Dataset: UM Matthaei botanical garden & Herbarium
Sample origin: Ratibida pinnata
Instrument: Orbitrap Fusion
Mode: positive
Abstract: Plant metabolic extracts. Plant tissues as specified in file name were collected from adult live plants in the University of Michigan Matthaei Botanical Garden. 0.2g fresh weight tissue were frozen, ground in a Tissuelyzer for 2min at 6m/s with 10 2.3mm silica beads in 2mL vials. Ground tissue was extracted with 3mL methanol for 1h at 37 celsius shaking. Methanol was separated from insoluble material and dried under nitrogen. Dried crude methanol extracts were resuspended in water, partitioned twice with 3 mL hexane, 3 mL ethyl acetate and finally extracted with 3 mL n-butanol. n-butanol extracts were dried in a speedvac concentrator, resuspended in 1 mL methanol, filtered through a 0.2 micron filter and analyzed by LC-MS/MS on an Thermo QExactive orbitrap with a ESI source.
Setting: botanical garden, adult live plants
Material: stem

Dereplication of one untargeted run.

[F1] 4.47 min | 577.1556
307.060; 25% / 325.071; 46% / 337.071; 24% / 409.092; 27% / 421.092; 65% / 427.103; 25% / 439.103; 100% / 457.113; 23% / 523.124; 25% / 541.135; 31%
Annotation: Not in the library, but it fragments like 5,7-dihydroxy-3-(4-hydroxyphenyl)-6,8-bis[3,4,5-trihydroxy-6-(hydroxymethyl)oxan-2-yl]chromen-4-one (O=c1c(-c2ccc(O)cc2)coc2c(C3OC(CO)C(O)C(O)C3O)c(O)c(C3OC(CO)C(O)C(O)C3O)c(O)c12) offset by -18.0106 = -H2O. That gives C27H29O14+. The link is tentative.
Annotated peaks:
  307.060 C18H11O5+
  325.071 C18H13O6+
  337.071 C19H13O6+
  409.092 C22H17O8+ (loss of C5H12O6)
  427.103 C22H19O9+ (loss of C5H10O5)
  439.103 C23H19O9+ (loss of C4H10O5)
  457.113 C23H21O10+ (loss of C4H8O4)
  523.124 C27H23O11+ (loss of 3 H2O)
  541.135 C27H25O12+ (loss of 2 H2O)

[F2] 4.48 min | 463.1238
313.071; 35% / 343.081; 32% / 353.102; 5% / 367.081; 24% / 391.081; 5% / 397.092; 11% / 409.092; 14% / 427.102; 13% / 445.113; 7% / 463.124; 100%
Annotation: Ion formula C22H23O11+; adduct and structure open. Class: Flavonoids. Confidence 1.00.
Annotated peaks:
  313.071 C17H13O6+ (loss of C5H10O5)
  343.081 C18H15O7+ (loss of C4H8O4)
  353.102 C20H17O6+ (loss of C2H6O5)
  367.081 C20H15O7+ (loss of C2H8O4)
  391.081 C22H15O7+ (loss of H8O4)
  397.092 C21H17O8+ (loss of CH6O3)
  409.092 C22H17O8+ (loss of 3 H2O)
  427.102 C22H19O9+ (loss of 2 H2O)
  445.113 C22H21O10+ (loss of H2O)
  463.124 precursor

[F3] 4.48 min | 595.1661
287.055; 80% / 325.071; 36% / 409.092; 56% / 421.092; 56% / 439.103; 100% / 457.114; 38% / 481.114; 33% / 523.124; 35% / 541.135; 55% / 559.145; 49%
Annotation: Vicenin 2, C27H30O15, [M+H]+, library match (level 2). SMILES O=c1cc(-c2ccc(O)cc2)oc2c(C3OC(CO)C(O)C(O)C3O)c(O)c(C3OC(CO)C(O)C(O)C3O)c(O)c12.
Annotated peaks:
  287.055 C15H11O6+
  325.071 C18H13O6+
  457.114 C23H21O10+ (loss of C4H10O5)
  481.114 C25H21O10+ (loss of C2H10O5)
  523.124 C27H23O11+ (loss of H8O4)
  541.135 C27H25O12+ (loss of 3 H2O)
  559.145 C27H27O13+ (loss of 2 H2O)

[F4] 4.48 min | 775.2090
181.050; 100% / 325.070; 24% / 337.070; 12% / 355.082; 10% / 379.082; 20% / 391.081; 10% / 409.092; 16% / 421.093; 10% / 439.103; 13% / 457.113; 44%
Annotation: Ion C36H39O19+, likely [M+H]+ of C36H38O19; structure open. Class: Flavonoids. Confidence 0.99.
Annotated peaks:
  181.050 C9H9O4+
  325.070 C18H13O6+
  337.070 C19H13O6+
  355.082 C19H15O7+
  379.082 C21H15O7+
  391.081 C22H15O7+
  409.092 C22H17O8+
  421.093 C23H17O8+
  439.103 C23H19O9+
  457.113 C23H21O10+

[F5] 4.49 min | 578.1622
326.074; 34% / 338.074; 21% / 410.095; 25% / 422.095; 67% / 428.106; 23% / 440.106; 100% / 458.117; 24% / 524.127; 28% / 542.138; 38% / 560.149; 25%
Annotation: Ion C24H23F3N7O7+; neutral C24H22F3N7O7, RDBE 16; structure open.
Annotated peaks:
  542.138 C24H20F2N6O7+•
  560.149 C24H21F3N7O6+ (loss of H2O)

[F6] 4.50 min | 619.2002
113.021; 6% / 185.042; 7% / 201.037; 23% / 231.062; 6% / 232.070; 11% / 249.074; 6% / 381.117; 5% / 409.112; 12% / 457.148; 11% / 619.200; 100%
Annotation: Ion C28H36NaO14+, likely [M+Na]+ of C28H36O14; structure open. Confidence 0.96.
Annotated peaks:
  113.021 C3H6NaO3+
  185.042 C6H10NaO5+
  201.037 C6H10NaO6+
  232.070 C11H13NaO4+•
  249.074 C11H14NaO5+
  409.112 C17H22NaO10+
  457.148 C22H26NaO9+ (loss of C6H10O5)
  619.200 precursor

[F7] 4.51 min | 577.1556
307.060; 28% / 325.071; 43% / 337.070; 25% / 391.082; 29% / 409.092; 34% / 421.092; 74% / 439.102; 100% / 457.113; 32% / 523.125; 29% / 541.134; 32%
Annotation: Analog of 5,7-dihydroxy-3-(4-hydroxyphenyl)-6,8-bis[3,4,5-trihydroxy-6-(hydroxymethyl)oxan-2-yl]chromen-4-one (O=c1c(-c2ccc(O)cc2)coc2c(C3OC(CO)C(O)C(O)C3O)c(O)c(C3OC(CO)C(O)C(O)C3O)c(O)c12); mass difference -18.0106, -H2O. Ion formula C27H29O14+. The scaffold is a hypothesis.
Annotated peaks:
  307.060 C18H11O5+
  325.071 C18H13O6+
  337.070 C19H13O6+
  409.092 C22H17O8+ (loss of C5H12O6)
  439.102 C23H19O9+ (loss of C4H10O5)
  457.113 C23H21O10+ (loss of C4H8O4)
  523.125 C27H23O11+ (loss of 3 H2O)
  541.134 C27H25O12+ (loss of 2 H2O)

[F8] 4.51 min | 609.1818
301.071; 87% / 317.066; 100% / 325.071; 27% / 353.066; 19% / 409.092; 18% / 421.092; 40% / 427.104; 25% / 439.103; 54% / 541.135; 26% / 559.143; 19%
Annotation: Ion C28H33O15+, likely [M+H]+ of C28H32O15; structure open. Confidence 0.96.
Annotated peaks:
  301.071 C16H13O6+
  317.066 C16H13O7+
  325.071 C18H13O6+
  353.066 C19H13O7+
  427.104 C22H19O9+ (loss of C6H14O6)
  541.135 C27H25O12+ (loss of CH8O3)
  559.143 C27H27O13+ (loss of CH6O2)

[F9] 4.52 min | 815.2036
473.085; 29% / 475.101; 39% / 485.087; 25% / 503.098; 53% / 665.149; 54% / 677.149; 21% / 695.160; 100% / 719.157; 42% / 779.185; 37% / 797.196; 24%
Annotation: Ion C38H39O20+, likely [M+H]+ of C38H38O20; structure open. Confidence 0.94.
Annotated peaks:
  485.087 C27H17O9+
  503.098 C27H19O10+
  665.149 C33H29O15+ (loss of C5H10O5)
  677.149 C34H29O15+ (loss of C4H10O5)
  695.160 C34H31O16+ (loss of C4H8O4)
  779.185 C38H35O18+ (loss of 2 H2O)
  797.196 C38H37O19+ (loss of H2O)

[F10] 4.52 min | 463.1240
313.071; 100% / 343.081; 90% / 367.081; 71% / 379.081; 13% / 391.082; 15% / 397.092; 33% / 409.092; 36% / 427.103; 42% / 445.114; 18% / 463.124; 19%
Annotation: Ion formula C22H23O11+; adduct and structure open. Class: Flavonoids. Confidence 1.00.
Annotated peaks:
  313.071 C17H13O6+ (loss of C5H10O5)
  343.081 C18H15O7+ (loss of C4H8O4)
  367.081 C20H15O7+ (loss of C2H8O4)
  379.081 C21H15O7+ (loss of CH8O4)
  391.082 C22H15O7+ (loss of H8O4)
  397.092 C21H17O8+ (loss of CH6O3)
  409.092 C22H17O8+ (loss of 3 H2O)
  427.103 C22H19O9+ (loss of 2 H2O)
  445.114 C22H21O10+ (loss of H2O)
  463.124 precursor

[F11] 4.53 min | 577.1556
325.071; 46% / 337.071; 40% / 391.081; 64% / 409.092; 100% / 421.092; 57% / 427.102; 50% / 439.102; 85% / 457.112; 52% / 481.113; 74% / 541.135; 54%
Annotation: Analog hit: 5,7-dihydroxy-3-(4-hydroxyphenyl)-6,8-bis[3,4,5-trihydroxy-6-(hydroxymethyl)oxan-2-yl]chromen-4-one | O=c1c(-c2ccc(O)cc2)coc2c(C3OC(CO)C(O)C(O)C3O)c(O)c(C3OC(CO)C(O)C(O)C3O)c(O)c12 | [M+H]+ | delta -18.0106 | -H2O. That gives C27H29O14+. The formula is firmer than the structure.
Annotated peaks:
  325.071 C18H13O6+
  337.071 C19H13O6+
  409.092 C22H17O8+ (loss of C5H12O6)
  427.102 C22H19O9+ (loss of C5H10O5)
  439.102 C23H19O9+ (loss of C4H10O5)
  457.112 C23H21O10+ (loss of C4H8O4)
  481.113 C25H21O10+ (loss of C2H8O4)
  541.135 C27H25O12+ (loss of 2 H2O)

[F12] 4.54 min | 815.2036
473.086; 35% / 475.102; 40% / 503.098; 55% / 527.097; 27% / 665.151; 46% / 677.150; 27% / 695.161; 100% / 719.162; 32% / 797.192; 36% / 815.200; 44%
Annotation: Ion C38H39O20+, likely [M+H]+ of C38H38O20; structure open. Confidence 0.95.
Annotated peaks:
  473.086 C26H17O9+
  475.102 C26H19O9+
  503.098 C27H19O10+
  527.097 C29H19O10+
  665.151 C33H29O15+ (loss of C5H10O5)
  677.150 C34H29O15+ (loss of C4H10O5)
  695.161 C34H31O16+ (loss of C4H8O4)
  719.162 C36H31O16+ (loss of C2H8O4)
  797.192 C38H37O19+ (loss of H2O)
  815.200 precursor

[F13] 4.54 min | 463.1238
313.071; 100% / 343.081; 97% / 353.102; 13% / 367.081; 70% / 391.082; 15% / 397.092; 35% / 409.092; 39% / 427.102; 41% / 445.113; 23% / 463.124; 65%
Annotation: Ion formula C22H23O11+; adduct and structure open. Confidence 1.00.
Annotated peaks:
  313.071 C17H13O6+ (loss of C5H10O5)
  343.081 C18H15O7+ (loss of C4H8O4)
  353.102 C20H17O6+ (loss of C2H6O5)
  367.081 C20H15O7+ (loss of C2H8O4)
  391.082 C22H15O7+ (loss of H8O4)
  397.092 C21H17O8+ (loss of CH6O3)
  409.092 C22H17O8+ (loss of 3 H2O)
  427.102 C22H19O9+ (loss of 2 H2O)
  445.113 C22H21O10+ (loss of H2O)
  463.124 precursor

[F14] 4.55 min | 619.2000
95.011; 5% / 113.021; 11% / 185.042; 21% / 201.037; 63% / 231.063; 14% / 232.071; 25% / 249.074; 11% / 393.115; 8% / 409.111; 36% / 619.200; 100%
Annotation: Ion C28H36NaO14+, likely [M+Na]+ of C28H36O14; structure open. Confidence 0.98.
Annotated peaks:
  95.011 C3H4NaO2+
  113.021 C3H6NaO3+
  185.042 C6H10NaO5+
  201.037 C6H10NaO6+
  231.063 C11H12NaO4+
  232.071 C11H13NaO4+•
  249.074 C11H14NaO5+
  393.115 C17H22NaO9+
  409.111 C17H22NaO10+
  619.200 precursor

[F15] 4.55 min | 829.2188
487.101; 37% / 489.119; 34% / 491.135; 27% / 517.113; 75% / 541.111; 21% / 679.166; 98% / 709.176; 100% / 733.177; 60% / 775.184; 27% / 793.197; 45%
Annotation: Ion C39H41O20+, likely [M+H]+ of C39H40O20; structure open. Confidence 0.90.
Annotated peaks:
  487.101 C27H19O9+
  489.119 C27H21O9+
  491.135 C27H23O9+
  517.113 C28H21O10+
  541.111 C30H21O10+
  679.166 C34H31O15+ (loss of C5H10O5)
  709.176 C35H33O16+ (loss of C4H8O4)
  733.177 C37H33O16+ (loss of C2H8O4)
  793.197 C39H37O18+ (loss of 2 H2O)

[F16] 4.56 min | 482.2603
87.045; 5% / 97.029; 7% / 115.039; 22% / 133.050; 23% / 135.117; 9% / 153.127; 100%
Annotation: Ion C21H40NO11+, likely [M+NH4]+ of C21H36O11; structure open. Confidence 0.98.
Candidates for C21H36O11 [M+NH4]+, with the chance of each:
  C=CC1(C)CCC(C(C)(C)OC2OC(COC3OCC(O)(CO)C3O)C(O)C(O)C2O)O1: 0.13
  CC1(C)C2CCC(O)(COC3OC(COC4OCC(O)(CO)C4O)C(O)C(O)C3O)C1C2: 0.04
  CC1(C)OC2(C)CCC1CC2OC1OC(COC2OCC(O)(CO)C2O)C(O)C(O)C1O: 0.04
  Linalool oxide D 3-[apiosyl-(1->6)-glucoside], C=CC1(C)CCC(OC2OC(COC3OCC(O)(CO)C3O)C(O)C(O)C2O)C(C)(C)O1: 0.04
  not listed: 0.75
Annotated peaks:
  87.045 C4H7O2+
  97.029 C5H5O2+
  115.039 C5H7O3+
  133.050 C5H9O4+
  135.117 C10H15+
  153.127 C10H17O+

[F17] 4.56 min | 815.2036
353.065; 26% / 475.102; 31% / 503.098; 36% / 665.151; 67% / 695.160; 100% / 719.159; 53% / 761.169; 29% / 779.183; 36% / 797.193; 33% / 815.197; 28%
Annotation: Ion C38H39O20+, likely [M+H]+ of C38H38O20; structure open. Confidence 0.94.
Annotated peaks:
  353.065 C19H13O7+
  475.102 C26H19O9+
  503.098 C27H19O10+
  665.151 C33H29O15+ (loss of C5H10O5)
  695.160 C34H31O16+ (loss of C4H8O4)
  719.159 C36H31O16+ (loss of C2H8O4)
  779.183 C38H35O18+ (loss of 2 H2O)
  797.193 C38H37O19+ (loss of H2O)
  815.197 precursor

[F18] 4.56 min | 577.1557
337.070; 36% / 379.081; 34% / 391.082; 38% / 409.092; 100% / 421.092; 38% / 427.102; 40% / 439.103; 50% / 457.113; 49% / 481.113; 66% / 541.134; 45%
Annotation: Ion formula C27H29O14+; adduct and structure open. Confidence 1.00.
Annotated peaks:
  337.070 C19H13O6+
  379.081 C21H15O7+ (loss of C6H14O7)
  409.092 C22H17O8+ (loss of C5H12O6)
  427.102 C22H19O9+ (loss of C5H10O5)
  439.103 C23H19O9+ (loss of C4H10O5)
  457.113 C23H21O10+ (loss of C4H8O4)
  481.113 C25H21O10+ (loss of C2H8O4)
  541.134 C27H25O12+ (loss of 2 H2O)

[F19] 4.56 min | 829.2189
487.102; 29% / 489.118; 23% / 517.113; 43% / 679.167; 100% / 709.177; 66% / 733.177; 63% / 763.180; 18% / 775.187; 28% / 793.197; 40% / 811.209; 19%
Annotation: Ion C39H41O20+, likely [M+H]+ of C39H40O20; structure open. Confidence 0.91.
Annotated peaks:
  487.102 C27H19O9+
  489.118 C27H21O9+
  517.113 C28H21O10+
  679.167 C34H31O15+ (loss of C5H10O5)
  709.177 C35H33O16+ (loss of C4H8O4)
  733.177 C37H33O16+ (loss of C2H8O4)
  775.187 C39H35O17+ (loss of 3 H2O)
  793.197 C39H37O18+ (loss of 2 H2O)
  811.209 C39H39O19+ (loss of H2O)

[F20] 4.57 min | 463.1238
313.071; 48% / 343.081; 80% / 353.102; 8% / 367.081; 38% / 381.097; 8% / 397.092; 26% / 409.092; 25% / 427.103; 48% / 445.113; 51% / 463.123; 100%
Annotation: Ion formula C22H23O11+; adduct and structure open. Class: Flavonoids. Confidence 1.00.
Annotated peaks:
  313.071 C17H13O6+ (loss of C5H10O5)
  343.081 C18H15O7+ (loss of C4H8O4)
  353.102 C20H17O6+ (loss of C2H6O5)
  367.081 C20H15O7+ (loss of C2H8O4)
  381.097 C21H17O7+ (loss of CH6O4)
  397.092 C21H17O8+ (loss of CH6O3)
  409.092 C22H17O8+ (loss of 3 H2O)
  427.103 C22H19O9+ (loss of 2 H2O)
  445.113 C22H21O10+ (loss of H2O)
  463.123 precursor

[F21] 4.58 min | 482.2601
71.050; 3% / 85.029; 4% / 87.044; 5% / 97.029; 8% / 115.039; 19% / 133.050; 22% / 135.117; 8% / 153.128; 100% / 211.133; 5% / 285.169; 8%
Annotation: Ion C21H40NO11+, likely [M+NH4]+ of C21H36O11; structure open. Confidence 0.97.
Candidates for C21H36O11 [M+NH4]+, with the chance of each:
  C=CC1(C)CCC(C(C)(C)OC2OC(COC3OCC(O)(CO)C3O)C(O)C(O)C2O)O1: 0.13
  CC1(C)C2CCC(O)(COC3OC(COC4OCC(O)(CO)C4O)C(O)C(O)C3O)C1C2: 0.04
  CC1(C)OC2(C)CCC1CC2OC1OC(COC2OCC(O)(CO)C2O)C(O)C(O)C1O: 0.04
  Linalool oxide D 3-[apiosyl-(1->6)-glucoside], C=CC1(C)CCC(OC2OC(COC3OCC(O)(CO)C3O)C(O)C(O)C2O)C(C)(C)O1: 0.04
  not listed: 0.75
Annotated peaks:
  87.044 C4H7O2+
  97.029 C5H5O2+
  115.039 C5H7O3+
  133.050 C5H9O4+
  135.117 C10H15+
  153.128 C10H17O+
  211.133 C12H19O3+
  285.169 C15H25O5+ (loss of C6H15NO6)

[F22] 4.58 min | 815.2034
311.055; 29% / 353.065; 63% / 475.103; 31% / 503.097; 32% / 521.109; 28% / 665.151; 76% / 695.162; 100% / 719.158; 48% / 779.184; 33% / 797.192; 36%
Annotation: Ion C38H39O20+, likely [M+H]+ of C38H38O20; structure open. Confidence 0.92.
Annotated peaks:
  311.055 C17H11O6+
  353.065 C19H13O7+
  475.103 C26H19O9+
  503.097 C27H19O10+
  521.109 C27H21O11+
  665.151 C33H29O15+ (loss of C5H10O5)
  695.162 C34H31O16+ (loss of C4H8O4)
  779.184 C38H35O18+ (loss of 2 H2O)
  797.192 C38H37O19+ (loss of H2O)

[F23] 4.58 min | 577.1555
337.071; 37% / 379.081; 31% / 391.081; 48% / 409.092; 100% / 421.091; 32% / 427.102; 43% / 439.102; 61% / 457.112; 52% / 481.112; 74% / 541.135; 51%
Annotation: Ion formula C27H29O14+; adduct and structure open. Confidence 1.00.
Annotated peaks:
  337.071 C19H13O6+
  379.081 C21H15O7+ (loss of C6H14O7)
  409.092 C22H17O8+ (loss of C5H12O6)
  427.102 C22H19O9+ (loss of C5H10O5)
  439.102 C23H19O9+ (loss of C4H10O5)
  481.112 C25H21O10+ (loss of C2H8O4)
  541.135 C27H25O12+ (loss of 2 H2O)

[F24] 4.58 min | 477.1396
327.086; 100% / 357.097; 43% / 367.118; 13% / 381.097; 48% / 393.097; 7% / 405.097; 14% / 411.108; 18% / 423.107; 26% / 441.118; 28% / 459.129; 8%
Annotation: Ion formula C23H25O11+; adduct and structure open. Class: Flavonoids. Confidence 1.00.
Annotated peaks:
  327.086 C18H15O6+ (loss of C5H10O5)
  357.097 C19H17O7+ (loss of C4H8O4)
  367.118 C21H19O6+ (loss of C2H6O5)
  381.097 C21H17O7+ (loss of C2H8O4)
  393.097 C22H17O7+ (loss of CH8O4)
  405.097 C23H17O7+ (loss of H8O4)
  411.108 C22H19O8+ (loss of CH6O3)
  423.107 C23H19O8+ (loss of 3 H2O)
  441.118 C23H21O9+ (loss of 2 H2O)
  459.129 C23H23O10+ (loss of H2O)

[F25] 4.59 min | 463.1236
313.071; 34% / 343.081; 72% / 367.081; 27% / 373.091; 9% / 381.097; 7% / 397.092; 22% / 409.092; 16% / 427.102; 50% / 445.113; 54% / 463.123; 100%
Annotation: Ion formula C22H23O11+; adduct and structure open. Class: Flavonoids. Confidence 1.00.
Annotated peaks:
  313.071 C17H13O6+ (loss of C5H10O5)
  343.081 C18H15O7+ (loss of C4H8O4)
  367.081 C20H15O7+ (loss of C2H8O4)
  373.091 C19H17O8+ (loss of C3H6O3)
  381.097 C21H17O7+ (loss of CH6O4)
  397.092 C21H17O8+ (loss of CH6O3)
  409.092 C22H17O8+ (loss of 3 H2O)
  427.102 C22H19O9+ (loss of 2 H2O)
  445.113 C22H21O10+ (loss of H2O)
  463.123 precursor

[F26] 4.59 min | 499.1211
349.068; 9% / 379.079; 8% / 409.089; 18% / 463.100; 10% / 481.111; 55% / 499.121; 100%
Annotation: Ion C23H24NaO11+, likely [M+Na]+ of C23H24O11; structure open. Confidence 0.99.
Annotated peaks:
  349.068 C18H14NaO6+ (loss of C5H10O5)
  379.079 C19H16NaO7+ (loss of C4H8O4)
  409.089 C20H18NaO8+ (loss of C3H6O3)
  481.111 C23H22NaO10+ (loss of H2O)
  499.121 precursor

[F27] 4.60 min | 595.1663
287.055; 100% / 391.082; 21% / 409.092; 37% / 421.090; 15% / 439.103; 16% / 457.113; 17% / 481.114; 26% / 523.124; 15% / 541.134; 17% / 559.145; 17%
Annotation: Ion formula C27H31O15+; adduct and structure open. Confidence 1.00.
Annotated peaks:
  287.055 C15H11O6+
  457.113 C23H21O10+ (loss of C4H10O5)
  481.114 C25H21O10+ (loss of C2H10O5)
  523.124 C27H23O11+ (loss of H8O4)
  541.134 C27H25O12+ (loss of 3 H2O)
  559.145 C27H27O13+ (loss of 2 H2O)

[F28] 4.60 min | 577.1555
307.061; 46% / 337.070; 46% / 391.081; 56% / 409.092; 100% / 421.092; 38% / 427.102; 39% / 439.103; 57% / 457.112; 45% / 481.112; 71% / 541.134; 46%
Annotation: Ion formula C27H29O14+; adduct and structure open. Confidence 1.00.
Annotated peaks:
  307.061 C18H11O5+
  337.070 C19H13O6+
  409.092 C22H17O8+ (loss of C5H12O6)
  427.102 C22H19O9+ (loss of C5H10O5)
  439.103 C23H19O9+ (loss of C4H10O5)
  457.112 C23H21O10+ (loss of C4H8O4)
  481.112 C25H21O10+ (loss of C2H8O4)
  541.134 C27H25O12+ (loss of 2 H2O)

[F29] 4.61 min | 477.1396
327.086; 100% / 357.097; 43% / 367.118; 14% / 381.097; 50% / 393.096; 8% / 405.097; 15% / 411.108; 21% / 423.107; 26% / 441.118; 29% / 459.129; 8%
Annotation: Ion formula C23H25O11+; adduct and structure open. Class: Flavonoids. Confidence 1.00.
Annotated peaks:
  327.086 C18H15O6+ (loss of C5H10O5)
  357.097 C19H17O7+ (loss of C4H8O4)
  367.118 C21H19O6+ (loss of C2H6O5)
  381.097 C21H17O7+ (loss of C2H8O4)
  393.096 C22H17O7+ (loss of CH8O4)
  405.097 C23H17O7+ (loss of H8O4)
  411.108 C22H19O8+ (loss of CH6O3)
  423.107 C23H19O8+ (loss of 3 H2O)
  441.118 C23H21O9+ (loss of 2 H2O)
  459.129 C23H23O10+ (loss of H2O)

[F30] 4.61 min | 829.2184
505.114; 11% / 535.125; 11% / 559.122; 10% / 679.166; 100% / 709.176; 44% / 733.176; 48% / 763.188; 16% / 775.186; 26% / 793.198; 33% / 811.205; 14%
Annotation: Ion C39H41O20+, likely [M+H]+ of C39H40O20; structure open. Confidence 0.92.
Annotated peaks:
  505.114 C27H21O10+
  535.125 C28H23O11+
  559.122 C30H23O11+
  679.166 C34H31O15+ (loss of C5H10O5)
  709.176 C35H33O16+ (loss of C4H8O4)
  733.176 C37H33O16+ (loss of C2H8O4)
  763.188 C38H35O17+ (loss of CH6O3)
  775.186 C39H35O17+ (loss of 3 H2O)
  793.198 C39H37O18+ (loss of 2 H2O)

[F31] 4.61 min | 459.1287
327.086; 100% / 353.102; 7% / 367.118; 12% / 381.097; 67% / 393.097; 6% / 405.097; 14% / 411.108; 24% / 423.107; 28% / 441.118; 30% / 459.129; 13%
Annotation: Ion formula C23H23O10+; adduct and structure open. Confidence 1.00.
Annotated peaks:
  327.086 C18H15O6+ (loss of C5H8O4)
  353.102 C20H17O6+ (loss of C3H6O4)
  367.118 C21H19O6+ (loss of C2H4O4)
  381.097 C21H17O7+ (loss of C2H6O3)
  393.097 C22H17O7+ (loss of CH6O3)
  405.097 C23H17O7+ (loss of 3 H2O)
  411.108 C22H19O8+ (loss of CH4O2)
  423.107 C23H19O8+ (loss of 2 H2O)
  441.118 C23H21O9+ (loss of H2O)
  459.129 precursor

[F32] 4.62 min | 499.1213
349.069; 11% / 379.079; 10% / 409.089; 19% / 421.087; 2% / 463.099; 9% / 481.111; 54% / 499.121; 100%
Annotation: Ion C23H24NaO11+, likely [M+Na]+ of C23H24O11; structure open. Confidence 0.99.
Annotated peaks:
  349.069 C18H14NaO6+ (loss of C5H10O5)
  379.079 C19H16NaO7+ (loss of C4H8O4)
  409.089 C20H18NaO8+ (loss of C3H6O3)
  481.111 C23H22NaO10+ (loss of H2O)
  499.121 precursor

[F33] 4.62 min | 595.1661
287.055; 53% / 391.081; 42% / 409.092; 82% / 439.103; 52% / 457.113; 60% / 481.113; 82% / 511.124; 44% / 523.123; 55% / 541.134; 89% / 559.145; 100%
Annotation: Formula C27H30O15, ion [M+H]+. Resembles Vicenin 2 (O=c1cc(-c2ccc(O)cc2)oc2c(C3OC(CO)C(O)C(O)C3O)c(O)c(C3OC(CO)C(O)C(O)C3O)c(O)c12) but not peak for peak; possibly an isomer.
Annotated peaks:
  287.055 C15H11O6+
  457.113 C23H21O10+ (loss of C4H10O5)
  481.113 C25H21O10+ (loss of C2H10O5)
  511.124 C26H23O11+ (loss of CH8O4)
  523.123 C27H23O11+ (loss of H8O4)
  541.134 C27H25O12+ (loss of 3 H2O)
  559.145 C27H27O13+ (loss of 2 H2O)

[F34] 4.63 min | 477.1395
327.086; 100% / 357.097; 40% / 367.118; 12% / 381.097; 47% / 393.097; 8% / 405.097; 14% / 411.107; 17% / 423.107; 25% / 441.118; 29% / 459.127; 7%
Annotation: Ion formula C23H25O11+; adduct and structure open. Class: Flavonoids. Confidence 1.00.
Annotated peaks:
  327.086 C18H15O6+ (loss of C5H10O5)
  357.097 C19H17O7+ (loss of C4H8O4)
  367.118 C21H19O6+ (loss of C2H6O5)
  381.097 C21H17O7+ (loss of C2H8O4)
  393.097 C22H17O7+ (loss of CH8O4)
  405.097 C23H17O7+ (loss of H8O4)
  411.107 C22H19O8+ (loss of CH6O3)
  423.107 C23H19O8+ (loss of 3 H2O)
  441.118 C23H21O9+ (loss of 2 H2O)
  459.127 C23H23O10+ (loss of H2O)

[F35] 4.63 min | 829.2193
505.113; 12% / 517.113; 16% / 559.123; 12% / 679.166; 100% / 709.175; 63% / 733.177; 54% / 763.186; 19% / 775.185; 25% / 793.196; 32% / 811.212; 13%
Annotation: Ion C39H41O20+, likely [M+H]+ of C39H40O20; structure open. Confidence 0.91.
Annotated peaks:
  505.113 C27H21O10+
  517.113 C28H21O10+
  559.123 C30H23O11+
  679.166 C34H31O15+ (loss of C5H10O5)
  709.175 C35H33O16+ (loss of C4H8O4)
  733.177 C37H33O16+ (loss of C2H8O4)
  763.186 C38H35O17+ (loss of CH6O3)
  775.185 C39H35O17+ (loss of 3 H2O)
  793.196 C39H37O18+ (loss of 2 H2O)
  811.212 C39H39O19+ (loss of H2O)

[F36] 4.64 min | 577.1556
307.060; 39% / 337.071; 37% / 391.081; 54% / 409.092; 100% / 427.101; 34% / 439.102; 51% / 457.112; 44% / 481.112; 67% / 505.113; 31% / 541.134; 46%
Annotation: Ion formula C27H29O14+; adduct and structure open. Confidence 1.00.
Annotated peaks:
  307.060 C18H11O5+
  337.071 C19H13O6+
  409.092 C22H17O8+ (loss of C5H12O6)
  427.101 C22H19O9+ (loss of C5H10O5)
  439.102 C23H19O9+ (loss of C4H10O5)
  457.112 C23H21O10+ (loss of C4H8O4)
  481.112 C25H21O10+ (loss of C2H8O4)
  505.113 C27H21O10+ (loss of H8O4)
  541.134 C27H25O12+ (loss of 2 H2O)

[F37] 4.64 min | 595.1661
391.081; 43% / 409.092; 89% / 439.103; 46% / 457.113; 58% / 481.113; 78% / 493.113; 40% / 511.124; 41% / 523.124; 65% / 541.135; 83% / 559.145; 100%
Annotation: [M+H]+ of C27H30O15. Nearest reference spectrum Vicenin 2, O=c1cc(-c2ccc(O)cc2)oc2c(C3OC(CO)C(O)C(O)C3O)c(O)c(C3OC(CO)C(O)C(O)C3O)c(O)c12; the fit is partial, so an isomer is as likely. Ambiguous: 5,7-dihydroxy-3-(4-hydroxyphenyl)-6,8-bis[3,4,5-trihydroxy-6-(hydroxymethyl)oxan-2-yl]chromen-4-one (O=c1c(-c2ccc(O)cc2)coc2c(C3OC(CO)C(O)C(O)C3O)c(O)c(C3OC(CO)C(O)C(O)C3O)c(O)c12) fits too.
Annotated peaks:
  457.113 C23H21O10+ (loss of C4H10O5)
  481.113 C25H21O10+ (loss of C2H10O5)
  511.124 C26H23O11+ (loss of CH8O4)
  523.124 C27H23O11+ (loss of H8O4)
  541.135 C27H25O12+ (loss of 3 H2O)
  559.145 C27H27O13+ (loss of 2 H2O)

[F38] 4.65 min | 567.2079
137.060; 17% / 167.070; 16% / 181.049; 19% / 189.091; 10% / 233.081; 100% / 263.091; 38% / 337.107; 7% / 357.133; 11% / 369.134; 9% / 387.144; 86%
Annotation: Ion C27H35O13+, likely [M+H]+ of C27H34O13; structure open. Class: Lignan glycosides. Confidence 0.99.
Candidates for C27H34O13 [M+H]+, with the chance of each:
  Fraxiresinol 1-O-glucoside, COc1cc(C2OCC3(OC4OC(CO)C(O)C(O)C4O)C(c4cc(OC)c(O)c(OC)c4)OCC23)ccc1O: 0.19
  COc1cc(CC2C(=O)OCC2C(O)c2cc(OC)c(OC3OC(CO)C(O)C(O)C3O)c(OC)c2)ccc1O: 0.03
  not listed: 0.78
Annotated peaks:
  137.060 C8H9O2+
  167.070 C9H11O3+
  181.049 C9H9O4+
  189.091 C12H13O2+
  233.081 C13H13O4+
  263.091 C14H15O5+
  357.133 C20H21O6+
  369.134 C21H21O6+ (loss of C6H14O7)
  387.144 C21H23O7+ (loss of C6H12O6)
